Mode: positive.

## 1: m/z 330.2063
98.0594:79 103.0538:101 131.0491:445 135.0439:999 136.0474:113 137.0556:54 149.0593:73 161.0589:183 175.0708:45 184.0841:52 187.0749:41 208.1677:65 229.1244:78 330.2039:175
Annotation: Composition C20H28NO3+; not identified further. Likely class: Benzodioxoles. (p = 1.00). tR 9.2 min.
Peak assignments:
330.2039 = C20H28NO3+ (precursor)
208.1677 = C13H22NO+ (C7H6O2 lost)
187.0749 = C12H11O2+ (C8H17NO lost)
161.0589 = C10H9O2+ (C10H19NO lost)
149.0593 = C9H9O2+ (C11H19NO lost)
135.0439 = C8H7O2+ (C12H21NO lost)
131.0491 = C9H7O+ (C11H21NO2 lost)
103.0538 = C8H7+
98.0594 = C5H8NO+

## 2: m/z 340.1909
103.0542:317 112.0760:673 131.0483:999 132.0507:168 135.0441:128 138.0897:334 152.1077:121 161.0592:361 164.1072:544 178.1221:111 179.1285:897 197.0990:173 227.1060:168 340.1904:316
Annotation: Composition C21H26NO3+; not identified further. (p = 0.99). tR 9.3 min.
Peak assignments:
340.1904 = C21H26NO3+ (precursor)
227.1060 = C15H15O2+ (C6H11NO lost)
178.1221 = C11H16NO+ (C10H10O2 lost)
164.1072 = C10H14NO+ (C11H12O2 lost)
161.0592 = C10H9O2+ (C11H17NO lost)
152.1077 = C9H14NO+ (C12H12O2 lost)
138.0897 = C8H12NO+
135.0441 = C8H7O2+
131.0483 = C9H7O+
112.0760 = C6H10NO+
103.0542 = C8H7+

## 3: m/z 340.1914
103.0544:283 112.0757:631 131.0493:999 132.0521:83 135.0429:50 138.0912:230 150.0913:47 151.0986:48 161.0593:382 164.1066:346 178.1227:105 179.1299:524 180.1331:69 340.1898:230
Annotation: Composition C21H26NO3+; not identified further. Likely class: Benzodioxoles. (p = 0.99). tR 9.3 min.
Peak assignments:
340.1898 = C21H26NO3+ (precursor)
179.1299 = C11H17NO+•
178.1227 = C11H16NO+ (C10H10O2 lost)
164.1066 = C10H14NO+ (C11H12O2 lost)
161.0593 = C10H9O2+ (C11H17NO lost)
150.0913 = C9H12NO+ (C12H14O2 lost)
138.0912 = C8H12NO+
135.0429 = C8H7O2+
131.0493 = C9H7O+
112.0757 = C6H10NO+
103.0544 = C8H7+

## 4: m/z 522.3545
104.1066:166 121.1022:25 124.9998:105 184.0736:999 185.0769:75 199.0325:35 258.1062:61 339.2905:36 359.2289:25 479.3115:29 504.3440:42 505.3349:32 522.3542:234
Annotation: Fragments are those of a lysophosphatidylcholine. Mass fits LPC 18:1, C26H52NO7P, as [M+H]+. tR 9.4 min.
Peak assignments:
522.3542 = C26H53NO7P+ (precursor)
504.3440 = C26H51NO6P+ (H2O lost)
184.0736 = C5H15NO4P+
124.9998 = C2H6O4P+
104.1066 = C5H14NO+

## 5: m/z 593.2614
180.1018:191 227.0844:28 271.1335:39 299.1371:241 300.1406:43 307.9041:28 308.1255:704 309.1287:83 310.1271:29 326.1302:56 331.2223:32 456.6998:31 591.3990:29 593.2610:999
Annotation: Composition C34H38N2NaO6+; not identified further. Likely class: Benzodioxoles. Another ion of the same compound would help confirm this. (p = 0.96). tR 9.5 min.
Peak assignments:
593.2610 = C34H38N2NaO6+ (precursor)
271.1335 = C17H19O3+
227.0844 = C18H11+
180.1018 = C10H14NO2+

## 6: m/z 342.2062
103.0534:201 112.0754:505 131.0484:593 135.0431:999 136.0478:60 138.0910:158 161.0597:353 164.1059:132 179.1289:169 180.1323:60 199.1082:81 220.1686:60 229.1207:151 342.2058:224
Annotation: Composition C21H28NO3+; not identified further. (p = 1.00). tR 9.6 min.
Peak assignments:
342.2058 = C21H28NO3+ (precursor)
229.1207 = C15H17O2+ (C6H11NO lost)
220.1686 = C14H22NO+ (C7H6O2 lost)
179.1289 = C11H17NO+•
164.1059 = C10H14NO+ (C11H14O2 lost)
161.0597 = C10H9O2+ (C11H19NO lost)
138.0910 = C8H12NO+
135.0431 = C8H7O2+
131.0484 = C9H7O+
112.0754 = C6H10NO+
103.0534 = C8H7+

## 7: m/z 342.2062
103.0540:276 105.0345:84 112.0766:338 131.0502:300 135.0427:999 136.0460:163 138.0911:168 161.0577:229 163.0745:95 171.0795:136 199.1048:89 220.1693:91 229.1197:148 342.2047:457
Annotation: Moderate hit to Pipernonaline, O=C(C=CCCCCC=Cc1ccc2c(c1)OCO2)N1CCCCC1; C21H27NO3 as [M+H]+. The formula is firmer than the structure. tR 9.6 min.
Peak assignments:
342.2047 = C21H28NO3+ (precursor)
220.1693 = C14H22NO+ (C7H6O2 lost)
138.0911 = C8H12NO+
135.0427 = C8H7O2+
112.0766 = C6H10NO+
103.0540 = C8H7+

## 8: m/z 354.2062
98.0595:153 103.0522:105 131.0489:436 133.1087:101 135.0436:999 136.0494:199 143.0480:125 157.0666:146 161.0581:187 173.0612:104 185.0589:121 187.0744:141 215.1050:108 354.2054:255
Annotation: Composition C22H28NO3+; not identified further. (p = 0.96). tR 9.8 min.
Peak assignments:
354.2054 = C22H28NO3+ (precursor)
215.1050 = C14H15O2+ (C8H13NO lost)
187.0744 = C12H11O2+ (C10H17NO lost)
185.0589 = C12H9O2+ (C10H19NO lost)
161.0581 = C10H9O2+ (C12H19NO lost)
143.0480 = C10H7O+
135.0436 = C8H7O2+
131.0489 = C9H7O+
98.0595 = C5H8NO+

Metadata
Source: Homo sapiens
Acquired on: maXis
Study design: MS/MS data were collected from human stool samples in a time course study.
Material: stool
Method: maXis instrument, MS/MS
Data set: Human Stool Study from Human Stool
Repository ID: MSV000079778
